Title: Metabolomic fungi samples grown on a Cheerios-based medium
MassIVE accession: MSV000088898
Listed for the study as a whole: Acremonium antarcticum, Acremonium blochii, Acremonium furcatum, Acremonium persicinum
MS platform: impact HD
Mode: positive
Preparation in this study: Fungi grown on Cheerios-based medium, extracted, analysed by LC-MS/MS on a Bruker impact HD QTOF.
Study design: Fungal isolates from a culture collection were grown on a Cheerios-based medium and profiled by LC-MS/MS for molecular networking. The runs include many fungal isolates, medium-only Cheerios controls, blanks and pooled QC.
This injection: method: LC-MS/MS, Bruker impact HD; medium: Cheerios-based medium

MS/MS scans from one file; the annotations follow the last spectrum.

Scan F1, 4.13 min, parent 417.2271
msms = {97.0644: (0.40, "C6H9O+"), 109.0632: 0.11, 111.0796: (0.24, "C7H11O+"), 119.0863: 0.14, 121.1007: (0.09, "C9H13+"), 123.0795: 0.17, 125.0576: 0.18, 133.1009: (0.17, "C10H13+"), 137.0951: (0.17, "C9H13O+"), 147.0803: (0.10, "C10H11O+"), 147.1155: (0.32, "C11H15+"), 149.0975: 0.19, 153.0539: (0.15, "C8H9O3+"), 155.0699: (0.99, "C8H11O3+"), 156.0722: 0.10, 159.0791: (0.10, "C11H11O+"), 159.1183: 0.13, 161.0953: (0.18, "C11H13O+"), 161.1321: (0.15, "C12H17+"), 165.0895: (0.10, "C10H13O2+"), 169.0864: 0.19, 171.1149: 0.10, 175.1123: 0.11, 177.0924: 0.15, 179.1061: (0.16, "C11H15O2+"), 181.0862: (0.37, "C10H13O3+"), 189.0906: (0.10, "C12H13O2+"), 189.1288: 0.14, 197.0796: 1.00, 198.0838: 0.16, 205.0860: (0.23, "C12H13O3+"), 207.1027: 0.10, 211.0936: 0.14, 221.1194: 0.16, 263.1652: 0.13, 303.1592: 0.12}
Scan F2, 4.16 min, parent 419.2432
msms = {95.0854: (0.04, "C7H11+"), 97.0645: (0.15, "C6H9O+"), 107.0846: (0.04, "C8H11+"), 109.0640: (0.07, "C7H9O+"), 109.1006: (0.12, "C8H13+"), 111.0798: (0.62, "C7H11O+"), 112.0827: 0.04, 119.0847: (0.04, "C9H11+"), 121.1005: (0.05, "C9H13+"), 123.0796: 0.07, 125.0596: (0.08, "C7H9O2+"), 133.1004: (0.08, "C10H13+"), 137.0952: (0.05, "C9H13O+"), 140.0462: 0.06, 141.0525: 0.04, 141.0904: (0.09, "C8H13O2+"), 145.1007: (0.06, "C11H13+"), 153.0540: (0.10, "C8H9O3+"), 155.0697: (1.00, "C8H11O3+"), 156.0729: 0.10, 159.1152: 0.04, 161.0946: (0.04, "C11H13O+"), 165.0534: (0.04, "C9H9O3+"), 169.0855: (0.11, "C9H13O3+"), 173.1314: (0.04, "C13H17+"), 179.1057: (0.04, "C11H15O2+"), 181.0857: (0.05, "C10H13O3+"), 187.1470: (0.07, "C14H19+"), 197.0805: 0.56, 198.0853: 0.08, 207.1024: 0.04, 211.0974: 0.04, 261.1483: 0.04, 263.1646: 0.21, 264.1668: 0.04, 359.2237: 0.06}
Scan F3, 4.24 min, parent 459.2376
msms = {93.0690: (0.08, "C7H9+"), 109.0647: (0.08, "C7H9O+"), 130.0641: 0.52, 141.0907: (0.09, "C8H13O2+"), 147.1152: 0.12, 153.0546: (0.10, "C8H9O3+"), 155.0693: (1.00, "C8H11O3+"), 156.0741: 0.12, 159.1170: (0.15, "C12H15+"), 161.1315: (0.10, "C12H17+"), 163.1101: (0.15, "C11H15O+"), 169.0851: (0.16, "C9H13O3+"), 170.1085: 0.09, 175.1093: 0.08, 179.1057: (0.16, "C11H15O2+"), 185.1317: (0.15, "C14H17+"), 187.1109: (0.11, "C13H15O+"), 188.1171: 0.08, 189.1274: (0.09, "C13H17O+"), 197.0811: 0.70, 198.0838: 0.08, 202.1341: (0.13, "C14H18O+•"), 203.1423: (0.35, "C14H19O+"), 204.1451: 0.12, 205.1226: 0.07, 207.1019: 0.08, 219.1379: (0.22, "C14H19O2+"), 220.1448: (0.47, "C14H20O2+•"), 221.1476: 0.10, 257.1170: (0.08, "C16H17O3+"), 262.1583: 0.11, 299.1231: 0.07, 332.1383: 0.11, 350.1520: 0.10, 457.2176: 0.97, 459.2361: (0.18, "precursor")}

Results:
F1 (417.2271): Likely formula C24H32O6 ([M+H]+, ion C24H33O6+). Confidence 0.91.
Candidates, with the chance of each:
  Penicyrone B, COc1c(C)c(C(C)(O)C=C(C)C(O)C(C)=CC2(C)OC(C)C3(C)OC23)oc(=O)c1C as [M+H-H2O]+ 11%
  Verrucosidin, COc1c(C)c(C2(C)OC2C(C)=CC(C)=CC2(C)OC(C)C3(C)OC23)oc(=O)c1C as [M+H]+ 11%
  Verrucosidinol, COc1c(C)c(C(C)(O)C(O)C(C)=CC(C)=CC2(C)OC(C)C3(C)OC23)oc(=O)c1C as [M+H-H2O]+ 5%
  none of these 73%
F2 (419.2432): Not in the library, but it fragments like Penicyrone B (COc1c(C)c(C(C)(O)C=C(C)C(O)C(C)=CC2(C)OC(C)C3(C)OC23)oc(=O)c1C) offset by -15.9949 = -O. Likely C24H34O6, observed as [M+H]+. Reads as one oxygen fewer (a deoxy form). The link is tentative.
F3 (459.2376): The ion is C26H35O7+.
Candidates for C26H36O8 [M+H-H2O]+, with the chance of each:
  Verrucosidinol acetate, COc1c(C)c(C(C)(O)C(OC(C)=O)C(C)=CC(C)=CC2(C)OC(C)C3(C)OC23)oc(=O)c1C 30%
  none of these 70%
